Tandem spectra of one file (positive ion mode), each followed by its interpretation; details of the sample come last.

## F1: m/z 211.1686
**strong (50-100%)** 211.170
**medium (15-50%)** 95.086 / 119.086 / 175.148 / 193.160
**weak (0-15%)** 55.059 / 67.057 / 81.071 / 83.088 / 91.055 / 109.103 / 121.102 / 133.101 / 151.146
Ion formula C13H23O2+; adduct and structure open. Elutes at 195 s.
Peak formulas, by exact mass: 91.055 C7H7+; 95.086 C7H11+; 121.102 C9H13+ (C4H10O2 lost); 133.101 C10H13+ (C3H10O2 lost); 175.148 C13H19+ (2 H2O lost); 193.160 C13H21O+ (H2O lost); 211.170 C13H23O2+ precursor

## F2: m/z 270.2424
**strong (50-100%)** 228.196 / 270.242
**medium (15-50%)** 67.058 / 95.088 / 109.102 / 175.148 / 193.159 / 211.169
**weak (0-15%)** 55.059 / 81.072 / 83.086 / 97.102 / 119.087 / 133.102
Ion formula C16H32NO2+; adduct and structure open. Elutes at 196 s.
Peak formulas, by exact mass: 83.086 C6H11+; 97.102 C7H13+; 109.102 C8H13+; 175.148 C13H19+ (C3H13NO2 lost); 193.159 C13H21O+ (C3H11NO lost); 211.169 C13H23O2+ (C3H9N lost); 228.196 C13H26NO2+ (C3H6 lost); 270.242 C16H32NO2+ precursor

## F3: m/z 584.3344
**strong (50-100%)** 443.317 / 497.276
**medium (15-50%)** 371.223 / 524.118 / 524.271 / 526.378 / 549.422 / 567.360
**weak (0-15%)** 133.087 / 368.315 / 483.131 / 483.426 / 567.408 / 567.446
[M+H]+ of PE 25:5, C30H50NO8P (rule-based lipid annotation). Elutes at 136 s.
Peak formulas, by exact mass: 368.315 C22H42NO3+; 371.223 C23H31O4+; 443.317 C28H43O4+

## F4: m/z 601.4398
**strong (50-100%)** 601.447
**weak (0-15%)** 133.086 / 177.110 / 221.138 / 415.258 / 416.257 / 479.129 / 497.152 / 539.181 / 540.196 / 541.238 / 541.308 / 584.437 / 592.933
No confident match or formula. Elutes at 165 s.

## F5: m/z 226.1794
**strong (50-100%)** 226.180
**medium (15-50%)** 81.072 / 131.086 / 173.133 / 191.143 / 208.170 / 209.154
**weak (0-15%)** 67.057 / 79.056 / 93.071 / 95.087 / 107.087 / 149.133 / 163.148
Ion formula C13H24NO2+; adduct and structure open. Elutes at 179 s.
Peak formulas, by exact mass: 93.071 C7H9+; 131.086 C10H11+ (C3H13NO2 lost); 149.133 C11H17+ (C2H7NO2 lost); 163.148 C12H19+ (CH5NO2 lost); 173.133 C13H17+ (2 H2O + NH3 lost); 191.143 C13H19O+ (H2O + NH3 lost); 208.170 C13H22NO+ (H2O lost); 209.154 C13H21O2+ (NH3 lost); 226.180 C13H24NO2+ precursor

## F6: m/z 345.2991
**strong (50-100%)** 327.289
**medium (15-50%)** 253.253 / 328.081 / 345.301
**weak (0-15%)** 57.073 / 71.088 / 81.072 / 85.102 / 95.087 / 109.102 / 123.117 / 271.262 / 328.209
Ion formula C20H41O4+; adduct and structure open. Another ion of the same compound would help confirm this. Elutes at 186 s.
Peak formulas, by exact mass: 253.253 C17H33O+ (C3H8O3 lost); 271.262 C17H35O2+ (C3H6O2 lost); 327.289 C20H39O3+ (H2O lost); 345.301 C20H41O4+ precursor

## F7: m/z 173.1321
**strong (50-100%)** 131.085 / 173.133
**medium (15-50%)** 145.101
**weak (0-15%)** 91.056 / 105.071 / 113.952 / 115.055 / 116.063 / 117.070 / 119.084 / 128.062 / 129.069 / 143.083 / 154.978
Ion formula C13H17+; adduct and structure open. Elutes at 178 s.
Peak formulas, by exact mass: 105.071 C8H9+ (C5H8 lost); 117.070 C9H9+ (C4H8 lost); 129.069 C10H9+ (C3H8 lost); 131.085 C10H11+ (C3H6 lost); 145.101 C11H13+ (C2H4 lost); 173.133 C13H17+ precursor

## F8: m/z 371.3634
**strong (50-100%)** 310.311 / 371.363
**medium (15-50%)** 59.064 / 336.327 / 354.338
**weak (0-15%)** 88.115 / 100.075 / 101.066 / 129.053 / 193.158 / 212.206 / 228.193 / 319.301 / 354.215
Ion formula C22H47N2O2+; adduct and structure open. Another ion of the same compound would help confirm this. Elutes at 158 s.
Peak formulas, by exact mass: 310.311 C20H40NO+ (C2H7NO lost); 336.327 C22H42NO+ (H2O + NH3 lost); 354.338 C22H44NO2+ (NH3 lost); 371.363 C22H47N2O2+ precursor

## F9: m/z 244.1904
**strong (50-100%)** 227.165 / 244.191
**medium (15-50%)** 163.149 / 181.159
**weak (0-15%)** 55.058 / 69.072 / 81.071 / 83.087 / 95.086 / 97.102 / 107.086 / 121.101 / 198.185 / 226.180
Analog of Brassylic acid (O=C(O)CCCCCCCCCCCC(=O)O); mass difference -0.9840, +HN -O. That gives C13H25NO3 ([M+H]+). The link is tentative. Elutes at 195 s.
Peak formulas, by exact mass: 95.086 C7H11+; 107.086 C8H11+; 121.101 C9H13+; 163.149 C12H19+ (CH7NO3 lost); 181.159 C12H21O+ (CH5NO2 lost); 198.185 C12H24NO+ (CH2O2 lost); 226.180 C13H24NO2+ (H2O lost); 227.165 C13H23O3+ (NH3 lost); 244.191 C13H26NO3+ precursor

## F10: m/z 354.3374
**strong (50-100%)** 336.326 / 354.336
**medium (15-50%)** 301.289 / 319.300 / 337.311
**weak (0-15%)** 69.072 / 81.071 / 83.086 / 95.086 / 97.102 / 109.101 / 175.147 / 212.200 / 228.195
Ion formula C22H44NO2+; adduct and structure open. Elutes at 157 s.
Peak formulas, by exact mass: 83.086 C6H11+; 95.086 C7H11+; 97.102 C7H13+; 109.101 C8H13+; 175.147 C13H19+; 212.200 C13H26NO+; 228.195 C13H26NO2+; 301.289 C22H37+ (2 H2O + NH3 lost); 319.300 C22H39O+ (H2O + NH3 lost); 336.326 C22H42NO+ (H2O lost); 337.311 C22H41O2+ (NH3 lost); 354.336 C22H44NO2+ precursor

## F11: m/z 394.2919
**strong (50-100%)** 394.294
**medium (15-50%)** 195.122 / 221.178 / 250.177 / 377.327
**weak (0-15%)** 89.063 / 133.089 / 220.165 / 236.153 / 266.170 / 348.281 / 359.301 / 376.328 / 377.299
No confident match or formula. Elutes at 153 s.

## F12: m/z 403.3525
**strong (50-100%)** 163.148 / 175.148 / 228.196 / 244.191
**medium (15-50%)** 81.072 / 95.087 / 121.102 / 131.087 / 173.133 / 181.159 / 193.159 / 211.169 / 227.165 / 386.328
Precursor ion composition C22H47N2O4+; no structure assigned. Elutes at 193 s.
Peak formulas, by exact mass: 121.102 C9H13+; 131.087 C10H11+; 163.148 C12H19+; 173.133 C13H17+; 175.148 C13H19+; 181.159 C12H21O+; 193.159 C13H21O+; 211.169 C13H23O2+; 228.196 C13H26NO2+; 244.191 C13H26NO3+; 386.328 C22H44NO4+ (NH3 lost)

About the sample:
Species: Homo sapiens
This injection: material: cultured cells; strain: GSC 8-11; genotype: ACADM knockdown (shACADM6)
Data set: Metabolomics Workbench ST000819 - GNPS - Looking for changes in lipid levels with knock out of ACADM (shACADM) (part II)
